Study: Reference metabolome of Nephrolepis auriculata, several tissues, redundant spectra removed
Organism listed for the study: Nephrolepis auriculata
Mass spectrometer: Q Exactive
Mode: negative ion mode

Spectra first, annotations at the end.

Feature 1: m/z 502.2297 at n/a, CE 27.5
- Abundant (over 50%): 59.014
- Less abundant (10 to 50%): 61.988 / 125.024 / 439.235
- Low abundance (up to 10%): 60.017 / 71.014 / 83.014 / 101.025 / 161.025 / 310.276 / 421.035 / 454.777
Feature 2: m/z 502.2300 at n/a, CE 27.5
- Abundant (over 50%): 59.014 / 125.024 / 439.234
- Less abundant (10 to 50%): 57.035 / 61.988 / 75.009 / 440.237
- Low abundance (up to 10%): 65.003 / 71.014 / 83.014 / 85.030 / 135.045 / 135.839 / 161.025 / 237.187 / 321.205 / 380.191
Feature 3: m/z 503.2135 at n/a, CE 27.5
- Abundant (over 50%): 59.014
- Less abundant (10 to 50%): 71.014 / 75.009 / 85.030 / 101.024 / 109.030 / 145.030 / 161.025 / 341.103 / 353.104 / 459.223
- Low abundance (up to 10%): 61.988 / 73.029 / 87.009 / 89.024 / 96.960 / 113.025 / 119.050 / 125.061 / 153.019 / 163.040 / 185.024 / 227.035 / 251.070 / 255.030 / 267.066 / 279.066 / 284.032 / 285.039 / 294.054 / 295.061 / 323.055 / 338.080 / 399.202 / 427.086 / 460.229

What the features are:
1 (502.2297): The ion is best explained as C23H36NO11-.
Peak assignments: 59.014: C2H3O2- | 71.014: C3H3O2- | 83.014: C4H3O2- | 101.025: C4H5O3- | 125.024: C6H5O3- | 161.025: C9H5O3-
2 (502.2300): Formula only (level 4): ion C23H36NO11-; adduct uncertain.
Peak assignments: 57.035: C3H5O- | 59.014: C2H3O2- | 65.003: C4HO- | 71.014: C3H3O2- | 75.009: C2H3O3- | 83.014: C4H3O2- | 85.030: C4H5O2- | 125.024: C6H5O3- | 135.045: C8H7O2- | 161.025: C9H5O3- | 237.187: C15H25O2-
3 (503.2135): Ion formula C23H35O12-; adduct and structure open.
Peak assignments: 59.014: C2H3O2- | 71.014: C3H3O2- | 73.029: C3H5O2- | 75.009: C2H3O3- | 85.030: C4H5O2- | 87.009: C3H3O3- | 89.024: C3H5O3- | 101.024: C4H5O3- | 109.030: C6H5O2- | 113.025: C5H5O3- | 119.050: C8H7O- | 125.061: C7H9O2- | 145.030: C9H5O2- | 153.019: C7H5O4- | 161.025: C9H5O3- | 163.040: C9H7O3- | 227.035: C13H7O4-
